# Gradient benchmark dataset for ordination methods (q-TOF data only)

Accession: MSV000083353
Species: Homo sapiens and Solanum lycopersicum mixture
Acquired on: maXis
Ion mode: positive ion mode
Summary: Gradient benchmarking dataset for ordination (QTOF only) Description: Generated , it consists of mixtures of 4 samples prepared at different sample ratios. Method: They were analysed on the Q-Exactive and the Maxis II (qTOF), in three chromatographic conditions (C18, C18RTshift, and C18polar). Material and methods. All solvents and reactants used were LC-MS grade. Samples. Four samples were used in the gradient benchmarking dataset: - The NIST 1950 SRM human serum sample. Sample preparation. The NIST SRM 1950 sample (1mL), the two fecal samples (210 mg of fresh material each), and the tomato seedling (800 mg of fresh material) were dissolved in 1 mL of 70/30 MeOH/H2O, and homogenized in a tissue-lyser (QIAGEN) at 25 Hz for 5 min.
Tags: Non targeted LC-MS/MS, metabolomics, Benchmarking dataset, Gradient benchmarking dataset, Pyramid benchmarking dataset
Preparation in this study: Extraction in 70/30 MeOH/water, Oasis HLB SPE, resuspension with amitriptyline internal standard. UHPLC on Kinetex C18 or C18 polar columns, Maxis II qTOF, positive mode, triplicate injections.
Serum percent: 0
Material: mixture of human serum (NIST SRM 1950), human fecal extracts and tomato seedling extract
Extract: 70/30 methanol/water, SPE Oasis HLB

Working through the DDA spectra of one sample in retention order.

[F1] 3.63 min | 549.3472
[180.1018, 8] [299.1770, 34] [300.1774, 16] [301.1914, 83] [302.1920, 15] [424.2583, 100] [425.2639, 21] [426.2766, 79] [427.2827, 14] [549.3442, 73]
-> Likely formula C32H44N4O4 ([M+H]+, ion C32H45N4O4+).
Assigned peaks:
  549.3442 C32H45N4O4+ precursor
  426.2766 C25H36N3O3+
  424.2583 C25H34N3O3+
  301.1914 C18H25N2O2+
  299.1770 C18H23N2O2+
  180.1018 C10H14NO2+

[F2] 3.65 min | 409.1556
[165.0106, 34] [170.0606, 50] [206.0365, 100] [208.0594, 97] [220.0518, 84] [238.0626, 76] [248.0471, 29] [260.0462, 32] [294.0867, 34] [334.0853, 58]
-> amlodipine, CCOC(=O)C1=C(COCCN)NC(C)=C(C(=O)OC)C1c1ccccc1Cl; C20H25ClN2O5, [M+H]+. No standard was run.
Structure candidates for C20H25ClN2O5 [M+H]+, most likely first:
  0.97 amlodipine, CCOC(=O)C1=C(COCCN)NC(C)=C(C(=O)OC)C1c1ccccc1Cl
  0.03 none of these
Assigned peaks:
  334.0853 C17H17ClNO4+ (piece *C1=C(C(=O)OCC)C(c2ccccc2Cl)C(C(=O)OC)=C(C)N1)
  260.0462 C14H11ClNO2+
  248.0471 C13H11ClNO2+
  238.0626 C12H13ClNO2+
  220.0518 C12H11ClNO+
  206.0365 C11H9ClNO+
  170.0606 C11H8NO+
  165.0106 C9H6ClO+

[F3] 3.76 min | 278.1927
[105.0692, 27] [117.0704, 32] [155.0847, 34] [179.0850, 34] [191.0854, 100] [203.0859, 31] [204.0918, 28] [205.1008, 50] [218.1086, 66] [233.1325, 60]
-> The ion is C20H24N+.
Assigned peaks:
  233.1325 C18H17+ loss of C2H7N
  218.1086 C17H14+•
  205.1008 C16H13+ loss of C4H11N
  191.0854 C15H11+ loss of C5H13N
  179.0850 C14H11+ loss of C6H13N
  155.0847 C12H11+
  117.0704 C9H9+
  105.0692 C8H9+

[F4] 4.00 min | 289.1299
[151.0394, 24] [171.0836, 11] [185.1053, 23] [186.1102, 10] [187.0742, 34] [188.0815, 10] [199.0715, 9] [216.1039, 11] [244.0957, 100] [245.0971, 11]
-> Unknown.

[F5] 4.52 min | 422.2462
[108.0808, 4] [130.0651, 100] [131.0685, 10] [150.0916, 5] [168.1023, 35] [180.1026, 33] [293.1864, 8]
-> Likely formula C25H31N3O3 ([M+H]+, ion C25H32N3O3+).
Assigned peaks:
  293.1864 C16H25N2O3+
  180.1026 C10H14NO2+
  168.1023 C9H14NO2+
  150.0916 C9H12NO+
  130.0651 C9H8N+
  108.0808 C7H10N+

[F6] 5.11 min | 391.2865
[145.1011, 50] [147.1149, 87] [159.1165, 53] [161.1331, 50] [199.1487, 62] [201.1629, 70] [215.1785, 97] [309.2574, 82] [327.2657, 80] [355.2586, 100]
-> [M+H]+ of 12-Ketolithocholic acid (C24H38O4); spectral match. CC(CCC(=O)O)C1CCC2C3CCC4CC(O)CCC4(C)C3CC(=O)C12C.
Assigned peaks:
  309.2574 C23H33+ loss of CH6O4
  215.1785 C16H23+
  201.1629 C15H21+
  199.1487 C15H19+
  161.1331 C12H17+
  159.1165 C12H15+
  145.1011 C11H13+

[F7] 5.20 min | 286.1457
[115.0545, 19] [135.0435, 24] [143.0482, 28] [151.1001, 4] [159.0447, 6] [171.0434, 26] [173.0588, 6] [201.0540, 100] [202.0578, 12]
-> C17H19NO3, seen as [M+H]+. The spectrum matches Piperine, O=C(C=CC=Cc1ccc2c(c1)OCO2)N1CCCCC1 (MSI level 2).
Assigned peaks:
  201.0540 C12H9O3+ (piece *C(=O)C=CC=Cc1ccc2c(c1)OCO2)
  171.0434 C11H7O2+
  159.0447 C10H7O2+
  135.0435 C8H7O2+
  115.0545 C9H7+

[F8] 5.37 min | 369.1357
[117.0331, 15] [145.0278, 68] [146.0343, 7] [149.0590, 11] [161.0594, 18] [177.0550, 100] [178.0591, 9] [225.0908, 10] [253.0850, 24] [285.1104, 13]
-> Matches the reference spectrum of curcumin. Formula C21H20O6, ion [M+H]+, structure COc1cc(C=CC(=O)CC(=O)C=Cc2ccc(O)c(OC)c2)ccc1O.
Assigned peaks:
  253.0850 C16H13O3+
  225.0908 C15H13O2+
  177.0550 C10H9O3+ feruloyl acylium
  161.0594 C10H9O2+
  149.0590 C9H9O2+ (piece *C=Cc1ccc(O)c(OC)c1)
  145.0278 C9H5O2+
  117.0331 C8H5O+

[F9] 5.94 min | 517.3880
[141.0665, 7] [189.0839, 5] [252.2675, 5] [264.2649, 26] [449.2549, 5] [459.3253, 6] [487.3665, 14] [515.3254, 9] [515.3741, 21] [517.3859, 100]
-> Unknown.

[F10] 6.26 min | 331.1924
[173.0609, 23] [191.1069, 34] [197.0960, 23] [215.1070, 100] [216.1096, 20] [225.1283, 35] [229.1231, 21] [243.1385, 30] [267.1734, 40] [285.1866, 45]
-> [M+H]+ of C20H26O4. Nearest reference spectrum carnosol, CC(C)c1cc2c(c(O)c1O)C13CCCC(C)(C)C1CC2OC3=O; the fit is partial, so an isomer is as likely.
Assigned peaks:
  285.1866 C19H25O2+ loss of CH2O2
  267.1734 C19H23O+ loss of CH2O2 + H2O
  243.1385 C16H19O2+ loss of C4H8O2
  229.1231 C15H17O2+
  225.1283 C16H17O+
  215.1070 C14H15O2+
  197.0960 C14H13O+
  191.1069 C12H15O2+
  173.0609 C11H9O2+

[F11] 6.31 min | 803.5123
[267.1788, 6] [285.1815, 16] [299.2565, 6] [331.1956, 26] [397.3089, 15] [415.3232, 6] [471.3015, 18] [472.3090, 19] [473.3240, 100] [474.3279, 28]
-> Unassigned.

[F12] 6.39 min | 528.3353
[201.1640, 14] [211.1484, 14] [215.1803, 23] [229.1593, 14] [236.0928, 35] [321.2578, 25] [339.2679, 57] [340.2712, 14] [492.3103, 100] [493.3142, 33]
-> Likely formula C31H45NO6 ([M+H]+, ion C31H46NO6+).
Structure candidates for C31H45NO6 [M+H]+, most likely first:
  0.18 CC(CCC(=O)Nc1ccc(O)c(C(=O)O)c1)C1CCC2C3CCC4CC(O)CCC4(C)C3CC(O)C12C (in silico)
  0.06 CC(CCC(=O)Nc1ccc(O)c(C(=O)O)c1)C1CCC2C3C(O)CC4CC(O)CCC4(C)C3CCC12C
  0.76 none of these
Assigned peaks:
  492.3103 C31H42NO4+ loss of 2 H2O
  339.2679 C24H35O+
  321.2578 C24H33+
  236.0928 C12H14NO4+
  229.1593 C16H21O+
  215.1803 C16H23+
  211.1484 C16H19+
  201.1640 C15H21+

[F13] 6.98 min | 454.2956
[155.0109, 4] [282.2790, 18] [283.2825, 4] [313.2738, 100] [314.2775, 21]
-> [M+H]+ of LPE 16:0, C21H44NO7P (rule-based lipid annotation).
Assigned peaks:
  313.2738 C19H37O3+
  282.2790 C18H36NO+
  155.0109 C3H8O5P+

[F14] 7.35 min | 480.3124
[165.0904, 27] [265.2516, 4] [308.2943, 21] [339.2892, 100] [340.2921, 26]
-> LPE 18:1, C23H46NO7P, [M+H]+; lysophosphatidylethanolamine by its class-specific fragments.
Assigned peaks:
  339.2892 C21H39O3+
  308.2943 C20H38NO+
  265.2516 C18H33O+
  165.0904 C10H13O2+

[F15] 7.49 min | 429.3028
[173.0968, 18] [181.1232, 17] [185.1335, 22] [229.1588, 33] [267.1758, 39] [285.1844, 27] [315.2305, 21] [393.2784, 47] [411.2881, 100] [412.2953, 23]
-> Likely formula C27H40O4 ([M+H]+, ion C27H41O4+).
Assigned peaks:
  412.2953 C27H40O3+•
  411.2881 C27H39O3+ loss of H2O
  393.2784 C27H37O2+ loss of 2 H2O
  315.2305 C21H31O2+
  285.1844 C19H25O2+
  267.1758 C19H23O+
  229.1588 C16H21O+
  185.1335 C14H17+
  181.1232 C11H17O2+
  173.0968 C12H13O+

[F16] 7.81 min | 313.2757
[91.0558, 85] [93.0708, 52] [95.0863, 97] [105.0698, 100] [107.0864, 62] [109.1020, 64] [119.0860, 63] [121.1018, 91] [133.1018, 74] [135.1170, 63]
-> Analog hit: heptadeca-6,16-diene-1,2,4-triol | C=CCCCCCCCCC=CCC(O)CC(O)CO | [M+H]+ | delta +28.0313 | +C2H4. Ion C19H37O3+, neutral C19H36O3. Treat the relationship as a lead only.
Assigned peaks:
  135.1170 C10H15+
  133.1018 C10H13+
  121.1018 C9H13+
  119.0860 C9H11+
  109.1020 C8H13+
  107.0864 C8H11+
  105.0698 C8H9+
  95.0863 C7H11+
  93.0708 C7H9+

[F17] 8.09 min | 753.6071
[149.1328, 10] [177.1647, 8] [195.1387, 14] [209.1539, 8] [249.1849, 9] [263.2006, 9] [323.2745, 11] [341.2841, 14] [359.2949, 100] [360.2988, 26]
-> The ion is C48H81O6+.
Assigned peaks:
  359.2949 C24H39O2+
  341.2841 C24H37O+
  323.2745 C24H35+
  263.2006 C17H27O2+
  249.1849 C16H25O2+
  209.1539 C13H21O2+
  195.1387 C12H19O2+
  177.1647 C13H21+
  149.1328 C11H17+

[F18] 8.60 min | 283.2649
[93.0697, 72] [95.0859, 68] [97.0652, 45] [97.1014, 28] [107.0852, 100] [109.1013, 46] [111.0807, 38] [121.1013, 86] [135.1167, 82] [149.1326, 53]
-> The ion is C18H35O2+.
Assigned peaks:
  149.1326 C11H17+
  135.1167 C10H15+
  121.1013 C9H13+
  111.0807 C7H11O+
  109.1013 C8H13+
  107.0852 C8H11+
  97.1014 C7H13+
  97.0652 C6H9O+
  95.0859 C7H11+
  93.0697 C7H9+

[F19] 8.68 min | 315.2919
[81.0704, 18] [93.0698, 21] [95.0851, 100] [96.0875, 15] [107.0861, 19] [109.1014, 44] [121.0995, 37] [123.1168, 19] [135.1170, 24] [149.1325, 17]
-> Likely formula C19H38O3 ([M+H]+, ion C19H39O3+).
Assigned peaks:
  149.1325 C11H17+
  135.1170 C10H15+
  123.1168 C9H15+
  109.1014 C8H13+
  107.0861 C8H11+
  95.0851 C7H11+
  93.0698 C7H9+
  81.0704 C6H9+

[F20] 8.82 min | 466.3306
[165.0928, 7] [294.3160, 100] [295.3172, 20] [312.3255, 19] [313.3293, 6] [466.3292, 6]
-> Lipid LPE O-18:1 (C23H48NO6P, [M+H]+), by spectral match.
Assigned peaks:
  466.3292 C23H49NO6P+ precursor
  312.3255 C20H42NO+
  294.3160 C20H40N+

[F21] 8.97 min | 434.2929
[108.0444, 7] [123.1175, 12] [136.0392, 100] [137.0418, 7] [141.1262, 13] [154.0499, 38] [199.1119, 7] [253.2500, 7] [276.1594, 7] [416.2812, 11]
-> Likely formula C25H39NO5 ([M+H]+, ion C25H40NO5+).
Assigned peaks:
  416.2812 C25H38NO4+ loss of H2O
  276.1594 C16H22NO3+
  199.1119 C14H15O+
  154.0499 C7H8NO3+
  136.0392 C7H6NO2+
  123.1175 C9H15+
  108.0444 C6H6NO+

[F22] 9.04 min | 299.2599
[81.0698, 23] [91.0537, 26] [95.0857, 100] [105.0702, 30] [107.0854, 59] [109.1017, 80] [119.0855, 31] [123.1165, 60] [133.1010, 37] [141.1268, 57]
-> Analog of 8-hydroxy-8-(3-octyloxiran-2-yl)octanoic acid (CCCCCCCCC1OC1C(O)CCCCCCC(=O)O); mass difference -15.9949, -O. Formula C18H34O3, [M+H]+. The formula is firmer than the structure.
Assigned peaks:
  141.1268 C9H17O+
  133.1010 C10H13+
  123.1165 C9H15+
  119.0855 C9H11+
  109.1017 C8H13+
  107.0854 C8H11+
  105.0702 C8H9+
  95.0857 C7H11+
  91.0537 C7H7+
  81.0698 C6H9+

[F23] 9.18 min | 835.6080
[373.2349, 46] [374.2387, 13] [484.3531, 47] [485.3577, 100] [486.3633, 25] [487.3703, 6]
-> Unknown.

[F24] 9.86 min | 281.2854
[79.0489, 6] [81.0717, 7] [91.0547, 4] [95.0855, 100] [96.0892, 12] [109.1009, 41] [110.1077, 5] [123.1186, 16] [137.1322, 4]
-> The ion is C19H37O+. Another ion of the same compound would help confirm this.
Assigned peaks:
  137.1322 C10H17+
  109.1009 C8H13+
  95.0855 C7H11+

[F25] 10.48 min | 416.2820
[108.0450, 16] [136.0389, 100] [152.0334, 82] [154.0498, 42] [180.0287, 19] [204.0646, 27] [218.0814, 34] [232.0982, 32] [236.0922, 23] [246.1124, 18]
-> Likely formula C25H37NO4 ([M+H]+, ion C25H38NO4+).
Assigned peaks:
  246.1124 C14H16NO3+
  236.0922 C12H14NO4+
  232.0982 C13H14NO3+
  218.0814 C12H12NO3+
  204.0646 C11H10NO3+
  180.0287 C8H6NO4+
  154.0498 C7H8NO3+
  152.0334 C7H6NO3+
  136.0389 C7H6NO2+
  108.0450 C6H6NO+

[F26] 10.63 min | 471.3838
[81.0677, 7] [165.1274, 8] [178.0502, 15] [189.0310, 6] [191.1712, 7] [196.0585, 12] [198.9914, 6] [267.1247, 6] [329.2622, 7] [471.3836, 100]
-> Unknown.

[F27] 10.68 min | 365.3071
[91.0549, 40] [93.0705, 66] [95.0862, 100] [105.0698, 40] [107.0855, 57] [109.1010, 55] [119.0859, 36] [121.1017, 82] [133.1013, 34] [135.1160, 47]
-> The ion is C23H41O3+.
Assigned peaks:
  135.1160 C10H15+
  133.1013 C10H13+
  121.1017 C9H13+
  119.0859 C9H11+
  109.1010 C8H13+
  107.0855 C8H11+
  105.0698 C8H9+
  95.0862 C7H11+
  93.0705 C7H9+
  91.0549 C7H7+

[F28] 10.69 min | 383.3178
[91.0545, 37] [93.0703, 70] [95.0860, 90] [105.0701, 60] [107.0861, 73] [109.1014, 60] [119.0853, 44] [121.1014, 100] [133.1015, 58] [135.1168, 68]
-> Likely formula C23H42O4 ([M+H]+, ion C23H43O4+).
Assigned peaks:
  135.1168 C10H15+
  133.1015 C10H13+
  121.1014 C9H13+
  119.0853 C9H11+
  109.1014 C8H13+
  107.0861 C8H11+
  105.0701 C8H9+
  95.0860 C7H11+
  93.0703 C7H9+
  91.0545 C7H7+

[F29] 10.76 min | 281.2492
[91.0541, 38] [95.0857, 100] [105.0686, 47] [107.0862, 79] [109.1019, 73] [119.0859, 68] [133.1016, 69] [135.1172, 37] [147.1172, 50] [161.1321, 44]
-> The ion is C18H33O2+.
Assigned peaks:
  147.1172 C11H15+
  135.1172 C10H15+
  133.1016 C10H13+
  119.0859 C9H11+
  109.1019 C8H13+
  107.0862 C8H11+
  95.0857 C7H11+
  91.0541 C7H7+

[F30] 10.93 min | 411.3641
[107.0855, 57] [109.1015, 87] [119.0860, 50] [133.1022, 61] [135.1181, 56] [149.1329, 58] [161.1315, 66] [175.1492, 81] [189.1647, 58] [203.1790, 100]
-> Likely formula C29H46O ([M+H]+, ion C29H47O+).
Structure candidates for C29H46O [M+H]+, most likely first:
  0.26 CC1(C)CCC2CCC3(C)C(=CCC4C5(C)CCC(=O)C(C)(C)C5CCC43C)C2C1
  0.03 CC1CCC2(C)CCC3(C)C(=CCC4C5(C)CCC(=O)C(C)C5CCC43C)C2C1C
  0.71 none of these
Assigned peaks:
  203.1790 C15H23+
  189.1647 C14H21+
  175.1492 C13H19+
  149.1329 C11H17+
  133.1022 C10H13+
  119.0860 C9H11+
  109.1015 C8H13+
  107.0855 C8H11+
